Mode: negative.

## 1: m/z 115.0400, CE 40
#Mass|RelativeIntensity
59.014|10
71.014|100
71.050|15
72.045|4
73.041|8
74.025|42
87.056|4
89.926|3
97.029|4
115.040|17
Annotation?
Ion formula C5H7O3-; adduct and structure open. Estimated probability 1.00. tR 619 s.
Assigned peaks: 115.040 = precursor | 71.050 = C4H7O- (loss of CO2) | 71.014 = C3H3O2- (loss of C2H4O) | 59.014 = C2H3O2- (loss of C3H4O)

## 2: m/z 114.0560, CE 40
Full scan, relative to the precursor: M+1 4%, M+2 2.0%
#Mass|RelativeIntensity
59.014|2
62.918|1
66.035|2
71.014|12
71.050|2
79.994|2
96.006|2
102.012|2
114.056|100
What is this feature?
C5H8NO2-; most likely C5H9NO2 as [M-H]-. No structure assigned. Estimated probability 0.92. tR 620 s.
Assigned peaks: 114.056 = precursor | 71.050 = C4H7O- (loss of HNCO) | 71.014 = C3H3O2- (loss of C2H5N) | 66.035 = C4H4N- (loss of CH4O2) | 59.014 = C2H3O2- (loss of C3H5N)
Candidates for C5H9NO2 [M-H]-, with the chance of each: 3-aminocyclobutane-1-carboxylic acid, NC1CC(C(=O)O)C1 (8%) | 4-methylazetidine-2-carboxylic acid, CC1CC(C(=O)O)N1 (5%) | 1-methylazetidine-2-carboxylic acid, CN1CCC1C(=O)O (4%) | 2-aminocyclobutane-1-carboxylic acid, NC1CCC1C(=O)O (4%) | not listed (79%)

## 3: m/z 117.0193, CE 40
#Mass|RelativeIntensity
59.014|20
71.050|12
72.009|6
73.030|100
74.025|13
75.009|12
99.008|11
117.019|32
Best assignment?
Ion formula C4H5O4-; adduct and structure open. Estimated probability 1.00. tR 627 s.
Assigned peaks: 117.019 = precursor | 99.008 = C4H3O3- (loss of H2O) | 75.009 = C2H3O3- (loss of C2H2O) | 73.030 = C3H5O2- (loss of CO2) | 59.014 = C2H3O2- (loss of C2H2O2)

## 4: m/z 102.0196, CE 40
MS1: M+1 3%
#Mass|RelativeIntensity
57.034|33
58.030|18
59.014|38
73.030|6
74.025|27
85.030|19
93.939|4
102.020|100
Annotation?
Ion formula C3H4NO3-; adduct and structure open. Likely class: Carboxylic acids and derivatives. May be an in-source fragment. Estimated probability 1.00. tR 627 s.
Assigned peaks: 102.020 = precursor | 74.025 = C2H4NO2- (loss of CO) | 59.014 = C2H3O2- (loss of HNCO) | 58.030 = C2H4NO- (loss of CO2)

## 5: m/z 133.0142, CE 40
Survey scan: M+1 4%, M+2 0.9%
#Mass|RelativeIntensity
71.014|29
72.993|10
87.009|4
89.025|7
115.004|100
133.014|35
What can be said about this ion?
Ion formula C4H5O5-; adduct and structure open. Estimated probability 1.00. tR 629 s.
Assigned peaks: 133.014 = precursor | 115.004 = C4H3O4- (loss of H2O) | 89.025 = C3H5O3- (loss of CO2) | 87.009 = C3H3O3- (loss of CH2O2) | 72.993 = C2HO3- (loss of C2H4O2) | 71.014 = C3H3O2- (loss of CH2O3)

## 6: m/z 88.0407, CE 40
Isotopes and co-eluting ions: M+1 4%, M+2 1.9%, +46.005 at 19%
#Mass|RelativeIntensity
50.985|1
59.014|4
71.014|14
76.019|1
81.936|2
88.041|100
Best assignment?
Ion formula C3H6NO2-; adduct and structure open. May be an in-source fragment. Estimated probability 0.96. tR 630 s.
Assigned peaks: 88.041 = precursor | 71.014 = C3H3O2- (loss of NH3) | 59.014 = C2H3O2- (loss of CH3N)

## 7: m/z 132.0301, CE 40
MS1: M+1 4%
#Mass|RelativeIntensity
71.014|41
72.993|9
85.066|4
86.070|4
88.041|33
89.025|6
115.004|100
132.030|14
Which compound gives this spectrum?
C4H7NO4, seen as [M-H]-; assigned to Aspartic acid, NC(CC(=O)O)C(=O)O. Estimated probability 0.95. tR 630 s.
Assigned peaks: 132.030 = precursor | 115.004 = C4H3O4- (loss of NH3) | 89.025 = C3H5O3- (loss of HNCO) | 88.041 = C3H6NO2- (loss of CO2) | 72.993 = C2HO3- (loss of C2H5NO) | 71.014 = C3H3O2- (loss of CH3NO2)
Candidates for C4H7NO4 [M-H]-, with the chance of each: Aspartic acid, NC(CC(=O)O)C(=O)O (95%) | not listed (5%)

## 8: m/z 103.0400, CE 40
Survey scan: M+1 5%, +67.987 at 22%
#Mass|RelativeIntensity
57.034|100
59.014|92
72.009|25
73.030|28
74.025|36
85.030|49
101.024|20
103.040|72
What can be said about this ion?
Ion formula C4H7O3-; adduct and structure open. Estimated probability 1.00. tR 632 s.
Assigned peaks: 103.040 = precursor | 85.030 = C4H5O2- (loss of H2O) | 73.030 = C3H5O2- (loss of CH2O) | 59.014 = C2H3O2- (loss of C2H4O) | 57.034 = C3H5O- (loss of CH2O2)

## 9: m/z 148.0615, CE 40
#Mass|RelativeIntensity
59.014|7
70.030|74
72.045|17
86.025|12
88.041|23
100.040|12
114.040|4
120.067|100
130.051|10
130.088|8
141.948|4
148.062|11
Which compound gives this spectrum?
Ion formula C5H10NO4-; adduct and structure open. Estimated probability 1.00. tR 634 s.
Assigned peaks: 148.062 = precursor | 130.051 = C5H8NO3- (loss of H2O) | 120.067 = C4H10NO3- (loss of CO) | 100.040 = C4H6NO2- (loss of CH4O2) | 88.041 = C3H6NO2- (loss of C2H4O2) | 86.025 = C3H4NO2- (loss of C2H6O2) | 72.045 = C3H6NO- (loss of C2H4O3) | 70.030 = C3H4NO- (loss of C2H6O3) | 59.014 = C2H3O2- (loss of C3H7NO2)

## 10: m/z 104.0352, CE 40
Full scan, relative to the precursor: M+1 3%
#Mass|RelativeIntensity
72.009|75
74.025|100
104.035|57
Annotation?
C3H6NO3-; most likely C3H7NO3 as [M-H]-. No structure assigned. Estimated probability 0.98. tR 634 s.
Assigned peaks: 104.035 = precursor | 74.025 = C2H4NO2- (loss of CH2O) | 72.009 = C2H2NO2- (loss of CH4O)
Candidates for C3H7NO3 [M-H]-, with the chance of each: SERINE, NC(CO)C(=O)O (48%) | 2,3-dihydroxypropanamide, NC(=O)C(O)CO (13%) | N,2-dihydroxy-N-methylacetamide, CN(O)C(=O)CO (in silico) (3%) | not listed (36%)

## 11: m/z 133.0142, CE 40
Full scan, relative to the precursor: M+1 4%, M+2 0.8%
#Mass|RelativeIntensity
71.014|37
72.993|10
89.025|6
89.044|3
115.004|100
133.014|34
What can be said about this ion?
Ion formula C4H5O5-; adduct and structure open. Likely class: Hydroxy acids and derivatives. Estimated probability 1.00. tR 640 s.
Assigned peaks: 133.014 = precursor | 115.004 = C4H3O4- (loss of H2O) | 89.025 = C3H5O3- (loss of CO2) | 72.993 = C2HO3- (loss of C2H4O2) | 71.014 = C3H3O2- (loss of CH2O3)

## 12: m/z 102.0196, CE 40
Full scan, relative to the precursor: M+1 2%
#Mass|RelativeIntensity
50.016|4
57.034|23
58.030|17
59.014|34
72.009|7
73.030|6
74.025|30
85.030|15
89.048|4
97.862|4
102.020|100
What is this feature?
Ion formula C3H4NO3-; adduct and structure open. Likely class: Carboxylic acids and derivatives. May be an in-source fragment. Estimated probability 1.00. tR 642 s.
Assigned peaks: 102.020 = precursor | 74.025 = C2H4NO2- (loss of CO) | 72.009 = C2H2NO2- (loss of CH2O) | 59.014 = C2H3O2- (loss of HNCO) | 58.030 = C2H4NO- (loss of CO2)

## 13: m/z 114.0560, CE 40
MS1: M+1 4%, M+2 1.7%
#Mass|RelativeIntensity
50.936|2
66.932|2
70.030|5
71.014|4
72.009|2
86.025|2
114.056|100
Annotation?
C5H8NO2-; most likely C5H9NO2 as [M-H]-. No structure assigned. Likely class: Carboxylic acids and derivatives. Estimated probability 0.93. tR 644 s.
Assigned peaks: 114.056 = precursor | 86.025 = C3H4NO2- (loss of C2H4) | 72.009 = C2H2NO2- (loss of C3H6) | 71.014 = C3H3O2- (loss of C2H5N) | 70.030 = C3H4NO- (loss of C2H4O)
Candidates for C5H9NO2 [M-H]-, with the chance of each: 4-methylazetidine-2-carboxylic acid, CC1CC(C(=O)O)N1 (8%) | Allylglycine, C=CCC(N)C(=O)O (4%) | not listed (88%)

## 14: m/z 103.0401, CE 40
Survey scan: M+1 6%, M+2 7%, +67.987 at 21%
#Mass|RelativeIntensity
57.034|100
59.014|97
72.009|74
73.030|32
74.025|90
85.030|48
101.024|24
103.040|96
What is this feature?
Ion formula C4H7O3-; adduct and structure open. Estimated probability 1.00. tR 644 s.
Assigned peaks: 103.040 = precursor | 85.030 = C4H5O2- (loss of H2O) | 73.030 = C3H5O2- (loss of CH2O) | 59.014 = C2H3O2- (loss of C2H4O) | 57.034 = C3H5O- (loss of CH2O2)

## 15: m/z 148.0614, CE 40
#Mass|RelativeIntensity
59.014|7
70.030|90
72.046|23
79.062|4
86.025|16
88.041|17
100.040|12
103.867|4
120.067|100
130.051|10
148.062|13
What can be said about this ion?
Ion formula C5H10NO4-; adduct and structure open. Estimated probability 1.00. tR 646 s.
Assigned peaks: 148.062 = precursor | 130.051 = C5H8NO3- (loss of H2O) | 120.067 = C4H10NO3- (loss of CO) | 100.040 = C4H6NO2- (loss of CH4O2) | 88.041 = C3H6NO2- (loss of C2H4O2) | 86.025 = C3H4NO2- (loss of C2H6O2) | 72.046 = C3H6NO- (loss of C2H4O3) | 70.030 = C3H4NO- (loss of C2H6O3) | 59.014 = C2H3O2- (loss of C3H7NO2)

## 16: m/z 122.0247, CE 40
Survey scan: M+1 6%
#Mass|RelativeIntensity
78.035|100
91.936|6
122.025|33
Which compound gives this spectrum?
C6H4NO2-; most likely C6H5NO2 as [M-H]-. No structure assigned. Estimated probability 0.98. tR 650 s.
Assigned peaks: 122.025 = precursor | 78.035 = C5H4N- (loss of CO2)
Candidates for C6H5NO2 [M-H]-, with the chance of each: nicotinic acid, O=C(O)c1cccnc1 (41%) | Isonicotinic acid, O=C(O)c1ccncc1 (8%) | not listed (51%)

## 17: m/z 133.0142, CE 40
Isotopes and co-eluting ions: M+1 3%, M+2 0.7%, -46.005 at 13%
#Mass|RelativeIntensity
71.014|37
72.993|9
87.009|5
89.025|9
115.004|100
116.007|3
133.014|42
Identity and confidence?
Ion formula C4H5O5-; adduct and structure open. Likely class: Hydroxy acids and derivatives. Estimated probability 1.00. tR 652 s.
Assigned peaks: 133.014 = precursor | 115.004 = C4H3O4- (loss of H2O) | 89.025 = C3H5O3- (loss of CO2) | 87.009 = C3H3O3- (loss of CH2O2) | 72.993 = C2HO3- (loss of C2H4O2) | 71.014 = C3H3O2- (loss of CH2O3)

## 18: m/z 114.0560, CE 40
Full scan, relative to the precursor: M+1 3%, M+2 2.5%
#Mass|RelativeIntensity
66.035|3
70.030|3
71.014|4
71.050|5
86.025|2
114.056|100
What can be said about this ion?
C5H8NO2-; most likely C5H9NO2 as [M-H]-. No structure assigned. Estimated probability 0.85. tR 655 s.
Assigned peaks: 114.056 = precursor | 86.025 = C3H4NO2- (loss of C2H4) | 71.050 = C4H7O- (loss of HNCO) | 71.014 = C3H3O2- (loss of C2H5N) | 70.030 = C3H4NO- (loss of C2H4O) | 66.035 = C4H4N- (loss of CH4O2)

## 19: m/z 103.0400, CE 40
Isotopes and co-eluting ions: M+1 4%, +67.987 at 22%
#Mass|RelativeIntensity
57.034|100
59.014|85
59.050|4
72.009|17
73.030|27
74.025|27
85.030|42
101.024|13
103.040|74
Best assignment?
Ion formula C4H7O3-; adduct and structure open. Estimated probability 1.00. tR 655 s.
Assigned peaks: 103.040 = precursor | 85.030 = C4H5O2- (loss of H2O) | 73.030 = C3H5O2- (loss of CH2O) | 59.050 = C3H7O- (loss of CO2) | 59.014 = C2H3O2- (loss of C2H4O) | 57.034 = C3H5O- (loss of CH2O2)

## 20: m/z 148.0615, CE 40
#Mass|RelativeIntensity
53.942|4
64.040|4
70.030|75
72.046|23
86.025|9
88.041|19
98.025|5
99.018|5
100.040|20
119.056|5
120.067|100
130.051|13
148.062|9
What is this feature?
Ion formula C5H10NO4-; adduct and structure open. Estimated probability 1.00. tR 657 s.
Assigned peaks: 148.062 = precursor | 130.051 = C5H8NO3- (loss of H2O) | 120.067 = C4H10NO3- (loss of CO) | 100.040 = C4H6NO2- (loss of CH4O2) | 98.025 = C4H4NO2- (loss of CH6O2) | 88.041 = C3H6NO2- (loss of C2H4O2) | 86.025 = C3H4NO2- (loss of C2H6O2) | 72.046 = C3H6NO- (loss of C2H4O3) | 70.030 = C3H4NO- (loss of C2H6O3) | 64.040 = CH6NO2- (loss of C4H4O2)

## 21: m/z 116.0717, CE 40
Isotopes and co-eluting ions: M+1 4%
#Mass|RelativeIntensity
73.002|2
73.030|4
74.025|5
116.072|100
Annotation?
Ion formula C5H10NO2-; adduct and structure open. Estimated probability 0.99. tR 659 s.
Assigned peaks: 116.072 = precursor | 74.025 = C2H4NO2- (loss of C3H6) | 73.030 = C3H5O2- (loss of C2H5N)

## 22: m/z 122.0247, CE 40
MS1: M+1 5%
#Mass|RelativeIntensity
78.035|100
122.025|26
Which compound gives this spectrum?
C6H4NO2-; most likely C6H5NO2 as [M-H]-. No structure assigned. Estimated probability 0.98. tR 662 s.
Assigned peaks: 122.025 = precursor | 78.035 = C5H4N- (loss of CO2)
Candidates for C6H5NO2 [M-H]-, with the chance of each: nicotinic acid, O=C(O)c1cccnc1 (41%) | Isonicotinic acid, O=C(O)c1ccncc1 (8%) | not listed (51%)

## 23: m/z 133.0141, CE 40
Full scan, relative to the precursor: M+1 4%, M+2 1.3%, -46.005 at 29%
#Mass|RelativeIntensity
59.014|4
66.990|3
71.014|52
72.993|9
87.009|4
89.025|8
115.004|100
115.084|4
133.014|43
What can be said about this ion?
Ion formula C4H5O5-; adduct and structure open. Estimated probability 1.00. tR 664 s.
Assigned peaks: 133.014 = precursor | 115.004 = C4H3O4- (loss of H2O) | 89.025 = C3H5O3- (loss of CO2) | 72.993 = C2HO3- (loss of C2H4O2) | 71.014 = C3H3O2- (loss of CH2O3)

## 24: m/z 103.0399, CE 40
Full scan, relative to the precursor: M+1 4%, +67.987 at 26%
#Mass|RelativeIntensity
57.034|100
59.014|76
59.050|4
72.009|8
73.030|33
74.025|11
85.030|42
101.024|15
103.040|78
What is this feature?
Ion formula C4H7O3-; adduct and structure open. Estimated probability 1.00. tR 667 s.
Assigned peaks: 103.040 = precursor | 85.030 = C4H5O2- (loss of H2O) | 73.030 = C3H5O2- (loss of CH2O) | 59.050 = C3H7O- (loss of CO2) | 59.014 = C2H3O2- (loss of C2H4O) | 57.034 = C3H5O- (loss of CH2O2)

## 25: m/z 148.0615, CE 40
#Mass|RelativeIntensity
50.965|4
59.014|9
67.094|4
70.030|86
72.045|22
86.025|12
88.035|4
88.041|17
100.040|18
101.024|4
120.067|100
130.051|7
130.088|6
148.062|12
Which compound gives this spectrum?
Ion formula C5H10NO4-; adduct and structure open. Estimated probability 1.00. tR 669 s.
Assigned peaks: 148.062 = precursor | 130.051 = C5H8NO3- (loss of H2O) | 120.067 = C4H10NO3- (loss of CO) | 101.024 = C4H5O3- (loss of CH5NO) | 100.040 = C4H6NO2- (loss of CH4O2) | 88.041 = C3H6NO2- (loss of C2H4O2) | 86.025 = C3H4NO2- (loss of C2H6O2) | 72.045 = C3H6NO- (loss of C2H4O3) | 70.030 = C3H4NO- (loss of C2H6O3) | 59.014 = C2H3O2- (loss of C3H7NO2)

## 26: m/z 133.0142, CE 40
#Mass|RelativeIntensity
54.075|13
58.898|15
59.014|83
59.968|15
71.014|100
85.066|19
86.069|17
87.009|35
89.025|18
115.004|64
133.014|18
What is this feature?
Ion formula C4H5O5-; adduct and structure open. Estimated probability 1.00. tR 676 s.
Assigned peaks: 133.014 = precursor | 115.004 = C4H3O4- (loss of H2O) | 89.025 = C3H5O3- (loss of CO2) | 87.009 = C3H3O3- (loss of CH2O2) | 71.014 = C3H3O2- (loss of CH2O3) | 59.014 = C2H3O2- (loss of C2H2O3)

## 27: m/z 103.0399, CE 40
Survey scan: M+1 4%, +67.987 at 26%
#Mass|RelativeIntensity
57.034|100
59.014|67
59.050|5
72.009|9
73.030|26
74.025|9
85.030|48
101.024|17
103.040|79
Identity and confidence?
Ion formula C4H7O3-; adduct and structure open. Estimated probability 1.00. tR 679 s.
Assigned peaks: 103.040 = precursor | 85.030 = C4H5O2- (loss of H2O) | 73.030 = C3H5O2- (loss of CH2O) | 59.050 = C3H7O- (loss of CO2) | 59.014 = C2H3O2- (loss of C2H4O) | 57.034 = C3H5O- (loss of CH2O2)

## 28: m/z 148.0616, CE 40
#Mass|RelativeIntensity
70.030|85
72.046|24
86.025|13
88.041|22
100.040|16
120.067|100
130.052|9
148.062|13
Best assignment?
Ion formula C5H10NO4-; adduct and structure open. Estimated probability 1.00. tR 681 s.
Assigned peaks: 148.062 = precursor | 130.052 = C5H8NO3- (loss of H2O) | 120.067 = C4H10NO3- (loss of CO) | 100.040 = C4H6NO2- (loss of CH4O2) | 88.041 = C3H6NO2- (loss of C2H4O2) | 86.025 = C3H4NO2- (loss of C2H6O2) | 72.046 = C3H6NO- (loss of C2H4O3) | 70.030 = C3H4NO- (loss of C2H6O3)

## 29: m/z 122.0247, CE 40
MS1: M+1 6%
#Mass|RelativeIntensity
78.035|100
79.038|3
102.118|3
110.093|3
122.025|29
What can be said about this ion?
C6H4NO2-; most likely C6H5NO2 as [M-H]-. No structure assigned. Estimated probability 0.98. tR 686 s.
Assigned peaks: 122.025 = precursor | 78.035 = C5H4N- (loss of CO2)
Candidates for C6H5NO2 [M-H]-, with the chance of each: nicotinic acid, O=C(O)c1cccnc1 (41%) | Isonicotinic acid, O=C(O)c1ccncc1 (8%) | not listed (51%)

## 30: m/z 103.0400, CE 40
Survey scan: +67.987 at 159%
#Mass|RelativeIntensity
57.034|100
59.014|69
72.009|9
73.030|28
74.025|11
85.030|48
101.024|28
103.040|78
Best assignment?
Ion formula C4H7O3-; adduct and structure open. Estimated probability 1.00. tR 691 s.
Assigned peaks: 103.040 = precursor | 85.030 = C4H5O2- (loss of H2O) | 73.030 = C3H5O2- (loss of CH2O) | 59.014 = C2H3O2- (loss of C2H4O) | 57.034 = C3H5O- (loss of CH2O2)

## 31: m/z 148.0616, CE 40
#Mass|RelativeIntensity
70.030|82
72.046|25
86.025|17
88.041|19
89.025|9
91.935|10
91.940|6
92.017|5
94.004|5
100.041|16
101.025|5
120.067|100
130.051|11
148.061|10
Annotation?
Ion formula C5H10NO4-; adduct and structure open. Estimated probability 1.00. tR 692 s.
Assigned peaks: 148.061 = precursor | 130.051 = C5H8NO3- (loss of H2O) | 120.067 = C4H10NO3- (loss of CO) | 101.025 = C4H5O3- (loss of CH5NO) | 100.041 = C4H6NO2- (loss of CH4O2) | 89.025 = C3H5O3- (loss of C2H5NO) | 88.041 = C3H6NO2- (loss of C2H4O2) | 86.025 = C3H4NO2- (loss of C2H6O2) | 72.046 = C3H6NO- (loss of C2H4O3) | 70.030 = C3H4NO- (loss of C2H6O3)

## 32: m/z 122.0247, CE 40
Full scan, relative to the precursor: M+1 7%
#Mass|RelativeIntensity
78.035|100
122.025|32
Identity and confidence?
C6H4NO2-; most likely C6H5NO2 as [M-H]-. No structure assigned. Likely class: Pyridines and derivatives. Estimated probability 0.99. tR 697 s.
Assigned peaks: 122.025 = precursor | 78.035 = C5H4N- (loss of CO2)
Candidates for C6H5NO2 [M-H]-, with the chance of each: nicotinic acid, O=C(O)c1cccnc1 (18%) | Isonicotinic acid, O=C(O)c1ccncc1 (10%) | not listed (72%)

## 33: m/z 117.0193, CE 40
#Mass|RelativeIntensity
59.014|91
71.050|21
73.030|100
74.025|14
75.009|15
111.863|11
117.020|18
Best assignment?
Ion formula C4H5O4-; adduct and structure open. Estimated probability 1.00. tR 701 s.
Assigned peaks: 117.020 = precursor | 75.009 = C2H3O3- (loss of C2H2O) | 73.030 = C3H5O2- (loss of CO2) | 59.014 = C2H3O2- (loss of C2H2O2)

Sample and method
Sample origin: Mus musculus
Mass spectrometer: Thermo Q Exactive Orbitrap
Material: T cells
Extract: 80% methanol
Run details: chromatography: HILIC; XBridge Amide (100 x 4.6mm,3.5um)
